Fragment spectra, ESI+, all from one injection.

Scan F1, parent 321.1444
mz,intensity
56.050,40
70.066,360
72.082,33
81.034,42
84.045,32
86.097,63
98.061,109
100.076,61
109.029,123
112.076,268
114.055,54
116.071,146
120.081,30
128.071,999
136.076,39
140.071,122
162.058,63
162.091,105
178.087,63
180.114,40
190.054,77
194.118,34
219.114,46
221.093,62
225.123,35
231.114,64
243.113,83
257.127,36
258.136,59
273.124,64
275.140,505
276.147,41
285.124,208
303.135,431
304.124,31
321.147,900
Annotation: Likely formula C16H20N2O5 ([M+H]+, ion C16H21N2O5+). Likely class: Carboxylic acids and derivatives. (p = 0.86). RT 7.4 min.
Annotated peaks: m/z 56.050 C3H6N+; m/z 70.066 C4H8N+; m/z 81.034 C5H5O+; m/z 86.097 C5H12N+; m/z 98.061 C5H8NO+; m/z 100.076 C5H10NO+; m/z 109.029 C6H5O2+; m/z 112.076 C6H10NO+; m/z 114.055 C5H8NO2+; m/z 116.071 C5H10NO2+; m/z 128.071 C6H10NO2+ loss of C10H11NO3; m/z 140.071 C7H10NO2+ loss of C9H11NO3; m/z 162.091 C10H12NO+ loss of C6H9NO4; m/z 178.087 C10H12NO2+ loss of C6H9NO3; m/z 219.114 C12H15N2O2+ loss of C4H6O3; m/z 221.093 C11H13N2O3+ loss of C5H8O2; m/z 231.114 C13H15N2O2+ loss of C3H6O3; m/z 243.113 C14H15N2O2+ loss of C2H6O3; m/z 273.124 C15H17N2O3+ loss of CH4O2; m/z 275.140 C15H19N2O3+ loss of CH2O2; m/z 285.124 C16H17N2O3+ loss of 2 H2O; m/z 303.135 C16H19N2O4+ loss of H2O; m/z 321.147 precursor

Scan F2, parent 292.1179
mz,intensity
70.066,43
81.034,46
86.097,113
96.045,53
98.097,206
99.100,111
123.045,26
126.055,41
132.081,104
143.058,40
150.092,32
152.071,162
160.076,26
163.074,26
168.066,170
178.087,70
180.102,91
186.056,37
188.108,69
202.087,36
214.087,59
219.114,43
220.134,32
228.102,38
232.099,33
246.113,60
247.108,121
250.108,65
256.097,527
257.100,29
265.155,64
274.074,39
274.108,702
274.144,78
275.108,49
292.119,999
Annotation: Ion formula C15H18NO5+; adduct and structure open. (p = 0.99). RT 7.4 min.
Annotated peaks: m/z 70.066 C4H8N+; m/z 81.034 C5H5O+; m/z 86.097 C5H12N+; m/z 96.045 C5H6NO+ loss of C10H12O4; m/z 98.097 C6H12N+ loss of C9H6O5; m/z 126.055 C6H8NO2+ loss of C9H10O3; m/z 132.081 C9H10N+ loss of C6H8O5; m/z 150.092 C9H12NO+ loss of C6H6O4; m/z 152.071 C8H10NO2+ loss of C7H8O3; m/z 168.066 C8H10NO3+ loss of C7H8O2; m/z 178.087 C10H12NO2+ loss of C5H6O3; m/z 180.102 C10H14NO2+ loss of C5H4O3; m/z 186.056 C11H8NO2+ loss of C4H10O3; m/z 188.108 C12H14NO+ loss of C3H4O4; m/z 202.087 C12H12NO2+ loss of C3H6O3; m/z 214.087 C13H12NO2+ loss of C2H6O3; m/z 220.134 C13H18NO2+ loss of C2O3; m/z 228.102 C14H14NO2+ loss of CH2O2 + H2O; m/z 232.099 C13H14NO3+ loss of C2H4O2; m/z 246.113 C14H16NO3+ loss of CH2O2; m/z 250.108 C13H16NO4+ loss of C2H2O; m/z 256.097 C15H14NO3+ loss of 2 H2O; m/z 274.108 C15H16NO4+ loss of H2O; m/z 292.119 precursor

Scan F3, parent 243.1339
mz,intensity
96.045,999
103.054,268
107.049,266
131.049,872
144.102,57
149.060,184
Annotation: Ion formula C11H19N2O4+; adduct and structure open. Another ion of the same compound would help confirm this. (p = 0.94). RT 7.4 min.
Annotated peaks: m/z 96.045 C5H6NO+ loss of C6H13NO3; m/z 103.054 C8H7+ loss of C3H12N2O4; m/z 107.049 C7H7O+ loss of C4H12N2O3; m/z 131.049 C9H7O+ loss of C2H12N2O3; m/z 144.102 C7H14NO2+ loss of C4H5NO2; m/z 149.060 C9H9O2+ loss of C2H10N2O2

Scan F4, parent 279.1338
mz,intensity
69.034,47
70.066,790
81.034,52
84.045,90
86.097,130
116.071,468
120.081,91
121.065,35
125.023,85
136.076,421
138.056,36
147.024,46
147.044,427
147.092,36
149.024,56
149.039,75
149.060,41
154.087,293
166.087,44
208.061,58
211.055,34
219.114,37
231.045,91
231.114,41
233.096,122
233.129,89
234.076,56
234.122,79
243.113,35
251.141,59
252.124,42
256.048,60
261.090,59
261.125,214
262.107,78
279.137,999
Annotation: Ion formula C14H19N2O4+; adduct and structure open. Likely class: Carboxylic acids and derivatives. (p = 1.00). RT 7.5 min.
Annotated peaks: m/z 69.034 C4H5O+; m/z 70.066 C4H8N+; m/z 81.034 C5H5O+ loss of C9H14N2O3; m/z 84.045 C4H6NO+ loss of C10H13NO3; m/z 86.097 C5H12N+ loss of C9H7NO4; m/z 116.071 C5H10NO2+ loss of C9H9NO2; m/z 120.081 C8H10N+ loss of C6H9NO4; m/z 121.065 C8H9O+ loss of C6H10N2O3; m/z 125.023 C6H5O3+ loss of C8H14N2O; m/z 136.076 C8H10NO+ loss of C6H9NO3; m/z 138.056 C7H8NO2+ loss of C7H11NO2; m/z 147.044 C9H7O2+ loss of C5H12N2O2; m/z 147.092 C9H11N2+ loss of C5H8O4; m/z 149.024 C8H5O3+ loss of C6H14N2O; m/z 149.060 C9H9O2+ loss of C5H10N2O2; m/z 154.087 C8H12NO2+ loss of C6H7NO2; m/z 166.087 C9H12NO2+ loss of C5H7NO2; m/z 208.061 C10H10NO4+ loss of C4H9N; m/z 219.114 C12H15N2O2+ loss of C2H4O2; m/z 231.114 C13H15N2O2+ loss of CH4O2; m/z 233.129 C13H17N2O2+ loss of CH2O2; m/z 243.113 C14H15N2O2+ loss of 2 H2O; m/z 251.141 C13H19N2O3+ loss of CO; m/z 252.124 C13H18NO4+ loss of HCN; m/z 261.125 C14H17N2O3+ loss of H2O; m/z 279.137 precursor

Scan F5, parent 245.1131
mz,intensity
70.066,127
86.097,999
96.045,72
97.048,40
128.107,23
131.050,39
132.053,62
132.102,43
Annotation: Tentative composition C10H17N2O5+. Likely class: Carboxylic acids and derivatives. (p = 0.63). RT 7.5 min.
Annotated peaks: m/z 70.066 C4H8N+ loss of C6H9NO5; m/z 86.097 C5H12N+ loss of C5H5NO5; m/z 96.045 C5H6NO+ loss of C5H11NO4; m/z 132.102 C6H14NO2+ loss of C4H3NO3

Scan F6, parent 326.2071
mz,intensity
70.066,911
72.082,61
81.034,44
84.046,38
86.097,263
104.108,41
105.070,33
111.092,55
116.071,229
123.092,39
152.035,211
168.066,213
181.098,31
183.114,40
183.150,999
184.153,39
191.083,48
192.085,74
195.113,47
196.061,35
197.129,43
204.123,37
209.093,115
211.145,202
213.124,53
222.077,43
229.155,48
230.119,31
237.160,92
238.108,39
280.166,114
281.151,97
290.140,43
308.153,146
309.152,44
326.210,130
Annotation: Likely formula C16H27N3O4 ([M+H]+, ion C16H28N3O4+). (p = 0.90). RT 7.5 min.
Ranked candidates for C16H27N3O4 [M+H]+: 0.21 Pro-Leu-Pro, CC(C)CC(NC(=O)C1CCCN1)C(=O)N1CCCC1C(=O)O; 0.18 Pro-Ile-Pro, CCC(C)C(NC(=O)C1CCCN1)C(=O)N1CCCC1C(=O)O; 0.61 none of these
Annotated peaks: m/z 70.066 C4H8N+; m/z 72.082 C4H10N+; m/z 81.034 C5H5O+; m/z 86.097 C5H12N+; m/z 104.108 C5H14NO+; m/z 111.092 C6H11N2+; m/z 116.071 C5H10NO2+; m/z 152.035 C7H6NO3+ loss of C9H22N2O; m/z 168.066 C8H10NO3+ loss of C8H18N2O; m/z 183.150 C10H19N2O+ loss of C6H9NO3; m/z 195.113 C10H15N2O2+ loss of C6H13NO2; m/z 197.129 C10H17N2O2+ loss of C6H11NO2; m/z 209.093 C10H13N2O3+ loss of C6H15NO; m/z 211.145 C11H19N2O2+ loss of C5H9NO2; m/z 213.124 C10H17N2O3+ loss of C6H11NO; m/z 229.155 C11H21N2O3+ loss of C5H7NO; m/z 237.160 C13H21N2O2+ loss of C3H7NO2; m/z 280.166 C14H22N3O3+ loss of C2H6O; m/z 281.151 C14H21N2O4+ loss of C2H7N; m/z 326.210 precursor

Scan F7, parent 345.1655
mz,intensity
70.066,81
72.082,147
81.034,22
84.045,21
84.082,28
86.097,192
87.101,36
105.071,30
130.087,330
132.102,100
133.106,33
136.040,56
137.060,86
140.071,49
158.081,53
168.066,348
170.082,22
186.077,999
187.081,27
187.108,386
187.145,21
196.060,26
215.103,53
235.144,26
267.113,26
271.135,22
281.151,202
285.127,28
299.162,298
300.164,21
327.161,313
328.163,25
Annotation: Likely formula C15H24N2O7 ([M+H]+, ion C15H25N2O7+). Likely class: Carboxylic acids and derivatives. (p = 0.97). RT 7.5 min.
Annotated peaks: m/z 70.066 C4H8N+; m/z 72.082 C4H10N+; m/z 86.097 C5H12N+; m/z 130.087 C6H12NO2+; m/z 132.102 C6H14NO2+; m/z 136.040 C7H6NO2+; m/z 137.060 C8H9O2+; m/z 140.071 C7H10NO2+; m/z 158.081 C7H12NO3+ loss of C8H13NO4; m/z 168.066 C8H10NO3+ loss of C7H15NO4; m/z 186.077 C8H12NO4+ loss of C7H13NO3; m/z 187.108 C8H15N2O3+ loss of C7H10O4; m/z 215.103 C9H15N2O4+ loss of C6H10O3; m/z 281.151 C14H21N2O4+ loss of CH2O2 + H2O; m/z 299.162 C14H23N2O5+ loss of CH2O2

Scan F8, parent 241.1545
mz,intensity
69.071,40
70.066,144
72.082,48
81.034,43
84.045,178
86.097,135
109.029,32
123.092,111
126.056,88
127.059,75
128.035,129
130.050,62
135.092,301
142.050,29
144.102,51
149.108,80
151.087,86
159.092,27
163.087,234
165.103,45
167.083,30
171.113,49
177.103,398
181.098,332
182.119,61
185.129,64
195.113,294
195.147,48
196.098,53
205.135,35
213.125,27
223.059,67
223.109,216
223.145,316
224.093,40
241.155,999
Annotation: Ion formula C12H21N2O3+; adduct and structure open. (p = 0.98). RT 7.5 min.
Annotated peaks: m/z 69.071 C5H9+ loss of C7H12N2O3; m/z 70.066 C4H8N+ loss of C8H13NO3; m/z 72.082 C4H10N+ loss of C8H11NO3; m/z 81.034 C5H5O+ loss of C7H16N2O2; m/z 84.045 C4H6NO+ loss of C8H15NO2; m/z 86.097 C5H12N+ loss of C7H9NO3; m/z 109.029 C6H5O2+ loss of C6H16N2O; m/z 123.092 C7H11N2+ loss of C5H10O3; m/z 126.056 C6H8NO2+ loss of C6H13NO; m/z 128.035 C5H6NO3+ loss of C7H15N; m/z 130.050 C5H8NO3+ loss of C7H13N; m/z 135.092 C8H11N2+ loss of C4H10O3; m/z 142.050 C6H8NO3+ loss of C6H13N; m/z 144.102 C7H14NO2+ loss of C5H7NO; m/z 149.108 C9H13N2+ loss of C3H8O3; m/z 151.087 C8H11N2O+ loss of C4H10O2; m/z 159.092 C10H11N2+ loss of C2H10O3; m/z 163.087 C9H11N2O+ loss of C3H10O2; m/z 165.103 C9H13N2O+ loss of C3H8O2; m/z 167.083 C8H11N2O2+ loss of C4H10O; m/z 171.113 C8H15N2O2+ loss of C4H6O; m/z 177.103 C10H13N2O+ loss of C2H8O2; m/z 181.098 C9H13N2O2+ loss of C3H8O; m/z 182.119 C10H16NO2+ loss of C2H5NO; m/z 185.129 C9H17N2O2+ loss of C3H4O; m/z 196.098 C10H14NO3+ loss of C2H7N; m/z 205.135 C12H17N2O+ loss of 2 H2O; m/z 213.125 C10H17N2O3+ loss of C2H4; m/z 223.145 C12H19N2O2+ loss of H2O; m/z 241.155 precursor

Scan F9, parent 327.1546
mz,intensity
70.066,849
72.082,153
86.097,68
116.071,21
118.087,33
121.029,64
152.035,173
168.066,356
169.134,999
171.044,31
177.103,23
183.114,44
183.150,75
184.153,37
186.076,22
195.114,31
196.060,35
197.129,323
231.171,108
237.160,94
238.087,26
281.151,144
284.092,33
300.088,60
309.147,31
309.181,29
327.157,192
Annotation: Likely formula C15H22N2O6 ([M+H]+, ion C15H23N2O6+). (p = 0.86). RT 7.5 min.
Annotated peaks: m/z 70.066 C4H8N+; m/z 72.082 C4H10N+; m/z 86.097 C5H12N+; m/z 121.029 C7H5O2+; m/z 152.035 C7H6NO3+ loss of C8H17NO3; m/z 168.066 C8H10NO3+ loss of C7H13NO3; m/z 169.134 C9H17N2O+ loss of C6H6O5; m/z 183.114 C9H15N2O2+ loss of C6H8O4; m/z 183.150 C10H19N2O+ loss of C5H4O5; m/z 197.129 C10H17N2O2+ loss of C5H6O4; m/z 237.160 C13H21N2O2+ loss of C2H2O4; m/z 281.151 C14H21N2O4+ loss of CH2O2; m/z 327.157 precursor

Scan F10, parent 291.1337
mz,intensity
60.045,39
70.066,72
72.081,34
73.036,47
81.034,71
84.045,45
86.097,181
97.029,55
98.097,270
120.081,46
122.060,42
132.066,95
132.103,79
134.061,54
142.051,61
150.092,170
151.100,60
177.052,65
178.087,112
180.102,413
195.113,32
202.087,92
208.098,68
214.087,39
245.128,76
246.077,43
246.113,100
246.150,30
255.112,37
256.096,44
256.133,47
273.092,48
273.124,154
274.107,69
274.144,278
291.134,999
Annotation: Ion formula C15H19N2O4+; adduct and structure open. (p = 0.98). RT 7.6 min.
Annotated peaks: m/z 60.045 C2H6NO+; m/z 70.066 C4H8N+; m/z 72.081 C4H10N+; m/z 81.034 C5H5O+; m/z 84.045 C4H6NO+; m/z 86.097 C5H12N+; m/z 97.029 C5H5O2+ loss of C10H14N2O2; m/z 98.097 C6H12N+ loss of C9H7NO4; m/z 120.081 C8H10N+ loss of C7H9NO4; m/z 122.060 C7H8NO+ loss of C8H11NO3; m/z 132.066 C5H10NO3+ loss of C10H9NO; m/z 132.103 C6H14NO2+ loss of C9H5NO2; m/z 134.061 C8H8NO+ loss of C7H11NO3; m/z 142.051 C6H8NO3+ loss of C9H11NO; m/z 150.092 C9H12NO+ loss of C6H7NO3; m/z 151.100 C9H13NO+•; m/z 178.087 C10H12NO2+ loss of C5H7NO2; m/z 180.102 C10H14NO2+ loss of C5H5NO2; m/z 195.113 C10H15N2O2+ loss of C5H4O2; m/z 202.087 C12H12NO2+ loss of C3H7NO2; m/z 208.098 C11H14NO3+ loss of C4H5NO; m/z 214.087 C13H12NO2+ loss of C2H7NO2; m/z 246.077 C13H12NO4+ loss of C2H7N; m/z 246.113 C14H16NO3+ loss of CH3NO; m/z 273.124 C15H17N2O3+ loss of H2O; m/z 291.134 precursor

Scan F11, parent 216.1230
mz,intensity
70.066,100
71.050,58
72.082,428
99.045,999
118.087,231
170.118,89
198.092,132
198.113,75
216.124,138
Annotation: Ion formula C10H18NO4+; adduct and structure open. Likely class: Carboxylic acids and derivatives. (p = 1.00). RT 7.6 min.
Annotated peaks: m/z 70.066 C4H8N+ loss of C6H10O4; m/z 71.050 C4H7O+ loss of C6H11NO3; m/z 72.082 C4H10N+ loss of C6H8O4; m/z 99.045 C5H7O2+ loss of C5H11NO2; m/z 118.087 C5H12NO2+ loss of C5H6O2; m/z 170.118 C9H16NO2+ loss of CH2O2; m/z 198.113 C10H16NO3+ loss of H2O; m/z 216.124 precursor

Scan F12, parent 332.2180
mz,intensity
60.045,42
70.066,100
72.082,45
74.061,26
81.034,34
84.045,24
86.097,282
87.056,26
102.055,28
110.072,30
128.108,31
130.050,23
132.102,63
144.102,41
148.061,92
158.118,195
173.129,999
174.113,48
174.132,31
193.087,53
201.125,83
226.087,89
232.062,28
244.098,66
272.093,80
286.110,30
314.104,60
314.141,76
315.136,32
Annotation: Likely formula C15H29N3O5 ([M+H]+, ion C15H30N3O5+). (p = 0.98). RT 7.6 min.
Annotated peaks: m/z 60.045 C2H6NO+; m/z 70.066 C4H8N+; m/z 72.082 C4H10N+; m/z 86.097 C5H12N+; m/z 132.102 C6H14NO2+; m/z 144.102 C7H14NO2+ loss of C8H16N2O3; m/z 148.061 C5H10NO4+ loss of C10H20N2O; m/z 158.118 C8H16NO2+ loss of C7H14N2O3; m/z 173.129 C8H17N2O2+ loss of C7H13NO3; m/z 174.113 C8H16NO3+ loss of C7H14N2O2; m/z 201.125 C9H17N2O3+ loss of C6H13NO2

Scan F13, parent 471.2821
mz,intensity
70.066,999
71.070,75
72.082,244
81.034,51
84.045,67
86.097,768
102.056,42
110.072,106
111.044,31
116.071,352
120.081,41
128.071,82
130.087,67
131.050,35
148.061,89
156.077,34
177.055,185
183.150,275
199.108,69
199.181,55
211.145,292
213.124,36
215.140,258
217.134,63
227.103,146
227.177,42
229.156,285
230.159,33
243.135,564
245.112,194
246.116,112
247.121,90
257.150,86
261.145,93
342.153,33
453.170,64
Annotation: Likely formula C22H38N4O7 ([M+H]+, ion C22H39N4O7+). (p = 0.96). RT 7.6 min.
Annotated peaks: m/z 70.066 C4H8N+; m/z 72.082 C4H10N+; m/z 81.034 C5H5O+; m/z 84.045 C4H6NO+; m/z 86.097 C5H12N+; m/z 102.056 C4H8NO2+; m/z 110.072 C5H8N3+; m/z 116.071 C5H10NO2+; m/z 120.081 C8H10N+; m/z 128.071 C6H10NO2+; m/z 130.087 C6H12NO2+; m/z 148.061 C5H10NO4+; m/z 177.055 C10H9O3+; m/z 183.150 C10H19N2O+; m/z 199.108 C9H15N2O3+; m/z 199.181 C11H23N2O+; m/z 211.145 C11H19N2O2+; m/z 215.140 C10H19N2O3+; m/z 217.134 C13H17N2O+; m/z 227.103 C10H15N2O4+; m/z 227.177 C12H23N2O2+; m/z 229.156 C11H21N2O3+; m/z 243.135 C11H19N2O4+; m/z 246.116 C17H14N2+•; m/z 247.121 C12H15N4O2+; m/z 257.150 C12H21N2O4+; m/z 261.145 C11H21N2O5+

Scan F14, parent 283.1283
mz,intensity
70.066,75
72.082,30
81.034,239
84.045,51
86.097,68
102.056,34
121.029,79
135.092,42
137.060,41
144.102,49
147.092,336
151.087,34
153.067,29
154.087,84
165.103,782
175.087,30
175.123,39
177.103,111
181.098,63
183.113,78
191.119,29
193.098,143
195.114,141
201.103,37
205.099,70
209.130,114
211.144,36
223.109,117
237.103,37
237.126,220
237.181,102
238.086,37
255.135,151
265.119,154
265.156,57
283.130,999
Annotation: Ion formula C13H19N2O5+; adduct and structure open. (p = 0.98). RT 7.6 min.
Annotated peaks: m/z 70.066 C4H8N+; m/z 81.034 C5H5O+; m/z 84.045 C4H6NO+ loss of C9H13NO4; m/z 86.097 C5H12N+ loss of C8H7NO5; m/z 102.056 C4H8NO2+ loss of C9H11NO3; m/z 121.029 C7H5O2+ loss of C6H14N2O3; m/z 135.092 C8H11N2+ loss of C5H8O5; m/z 137.060 C8H9O2+ loss of C5H10N2O3; m/z 144.102 C7H14NO2+ loss of C6H5NO3; m/z 147.092 C9H11N2+ loss of C4H8O5; m/z 151.087 C8H11N2O+ loss of C5H8O4; m/z 154.087 C8H12NO2+ loss of C5H7NO3; m/z 165.103 C9H13N2O+ loss of C4H6O4; m/z 175.123 C11H15N2+ loss of C2H4O5; m/z 177.103 C10H13N2O+ loss of C3H6O4; m/z 181.098 C9H13N2O2+ loss of C4H6O3; m/z 183.113 C9H15N2O2+ loss of C4H4O3; m/z 193.098 C10H13N2O2+ loss of C3H6O3; m/z 195.114 C10H15N2O2+ loss of C3H4O3; m/z 201.103 C12H13N2O+ loss of CH6O4; m/z 209.130 C11H17N2O2+ loss of C2H2O3; m/z 211.144 C11H19N2O2+ loss of C2O3; m/z 223.109 C11H15N2O3+ loss of C2H4O2; m/z 255.135 C12H19N2O4+ loss of CO; m/z 265.119 C13H17N2O4+ loss of H2O; m/z 283.130 precursor

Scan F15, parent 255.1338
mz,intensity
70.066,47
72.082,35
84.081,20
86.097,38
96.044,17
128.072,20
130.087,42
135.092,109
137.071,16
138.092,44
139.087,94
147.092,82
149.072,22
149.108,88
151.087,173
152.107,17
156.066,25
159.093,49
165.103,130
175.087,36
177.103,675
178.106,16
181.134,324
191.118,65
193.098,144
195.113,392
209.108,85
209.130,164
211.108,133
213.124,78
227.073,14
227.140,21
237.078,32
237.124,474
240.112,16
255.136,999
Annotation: Ion formula C12H19N2O4+; adduct and structure open. (p = 0.99). RT 7.6 min.
Annotated peaks: m/z 70.066 C4H8N+ loss of C8H11NO4; m/z 72.082 C4H10N+ loss of C8H9NO4; m/z 86.097 C5H12N+ loss of C7H7NO4; m/z 130.087 C6H12NO2+ loss of C6H7NO2; m/z 135.092 C8H11N2+ loss of C4H8O4; m/z 138.092 C8H12NO+ loss of C4H7NO3; m/z 139.087 C7H11N2O+ loss of C5H8O3; m/z 147.092 C9H11N2+ loss of C3H8O4; m/z 149.108 C9H13N2+ loss of C3H6O4; m/z 151.087 C8H11N2O+ loss of C4H8O3; m/z 159.093 C10H11N2+ loss of C2H8O4; m/z 165.103 C9H13N2O+ loss of C3H6O3; m/z 175.087 C10H11N2O+ loss of C2H8O3; m/z 177.103 C10H13N2O+ loss of C2H6O3; m/z 181.134 C10H17N2O+ loss of C2H2O3; m/z 191.118 C11H15N2O+ loss of CH2O2 + H2O; m/z 193.098 C10H13N2O2+ loss of C2H6O2; m/z 195.113 C10H15N2O2+ loss of C2H4O2; m/z 209.130 C11H17N2O2+ loss of CH2O2; m/z 211.108 C10H15N2O3+ loss of C2H4O; m/z 213.124 C10H17N2O3+ loss of C2H2O; m/z 237.124 C12H17N2O3+ loss of H2O; m/z 255.136 precursor

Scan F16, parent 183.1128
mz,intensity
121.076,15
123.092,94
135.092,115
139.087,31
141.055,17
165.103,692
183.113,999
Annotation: Ion formula C9H15N2O2+; adduct and structure open. (p = 0.99). RT 7.7 min.
Annotated peaks: m/z 123.092 C7H11N2+ loss of C2H4O2; m/z 135.092 C8H11N2+ loss of CH4O2; m/z 139.087 C7H11N2O+ loss of C2H4O; m/z 165.103 C9H13N2O+ loss of H2O; m/z 183.113 precursor

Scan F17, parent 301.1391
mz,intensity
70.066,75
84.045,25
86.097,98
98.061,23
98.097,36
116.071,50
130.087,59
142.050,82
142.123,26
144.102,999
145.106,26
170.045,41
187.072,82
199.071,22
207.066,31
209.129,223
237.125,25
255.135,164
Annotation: Tentative composition C13H21N2O6+. Another ion of the same compound would help confirm this. (p = 0.82). RT 7.7 min.
Annotated peaks: m/z 70.066 C4H8N+; m/z 86.097 C5H12N+; m/z 116.071 C5H10NO2+ loss of C8H11NO4; m/z 130.087 C6H12NO2+ loss of C7H9NO4; m/z 142.050 C6H8NO3+ loss of C7H13NO3; m/z 144.102 C7H14NO2+ loss of C6H7NO4; m/z 170.045 C7H8NO4+ loss of C6H13NO2; m/z 187.072 C7H11N2O4+ loss of C6H10O2; m/z 209.129 C11H17N2O2+ loss of C2H4O4; m/z 255.135 C12H19N2O4+ loss of CH2O2

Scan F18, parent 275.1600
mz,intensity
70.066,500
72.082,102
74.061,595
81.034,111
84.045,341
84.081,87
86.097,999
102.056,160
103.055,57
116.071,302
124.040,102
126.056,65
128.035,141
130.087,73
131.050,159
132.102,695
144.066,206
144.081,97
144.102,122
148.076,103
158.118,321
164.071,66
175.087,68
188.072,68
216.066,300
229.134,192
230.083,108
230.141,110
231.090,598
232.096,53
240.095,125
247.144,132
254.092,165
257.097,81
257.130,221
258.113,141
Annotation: Likely formula C12H22N2O5 ([M+H]+, ion C12H23N2O5+). Likely class: Carboxylic acids and derivatives. (p = 0.98). RT 7.7 min.
Annotated peaks: m/z 70.066 C4H8N+; m/z 72.082 C4H10N+; m/z 74.061 C3H8NO+; m/z 81.034 C5H5O+ loss of C7H18N2O4; m/z 84.045 C4H6NO+ loss of C8H17NO4; m/z 84.081 C5H10N+ loss of C7H13NO5; m/z 86.097 C5H12N+ loss of C7H11NO5; m/z 102.056 C4H8NO2+ loss of C8H15NO3; m/z 103.055 C8H7+ loss of C4H16N2O5; m/z 116.071 C5H10NO2+ loss of C7H13NO3; m/z 124.040 C6H6NO2+ loss of C6H17NO3; m/z 126.056 C6H8NO2+ loss of C6H15NO3; m/z 128.035 C5H6NO3+ loss of C7H17NO2; m/z 130.087 C6H12NO2+ loss of C6H11NO3; m/z 131.050 C9H7O+ loss of C3H16N2O4; m/z 132.102 C6H14NO2+ loss of C6H9NO3; m/z 144.066 C6H10NO3+ loss of C6H13NO2; m/z 144.081 C10H10N+ loss of C2H13NO5; m/z 144.102 C7H14NO2+ loss of C5H9NO3; m/z 148.076 C9H10NO+ loss of C3H13NO4; m/z 158.118 C8H16NO2+ loss of C4H7NO3; m/z 164.071 C9H10NO2+ loss of C3H13NO3; m/z 175.087 C10H11N2O+ loss of C2H12O4; m/z 230.141 C11H20NO4+ loss of CH3NO

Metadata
Source given for the study: cereal vinegar sediment (food)
Instrument: Q Exactive HF-X
Study design: Untargeted LC-MS/MS profiling of the metabolite composition of cereal vinegar sediment, a precipitate from traditional grain vinegar. Runs are replicate extracts of the same sediment in positive mode; the hepatoprotective mouse study is not part of these runs.
Method: positive mode, HSS T3, Q Exactive HF-X
Material: cereal vinegar sediment
Extract: 80% methanol
Title: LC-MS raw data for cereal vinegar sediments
Keywords: cereal vinegar sediment, LC-MS
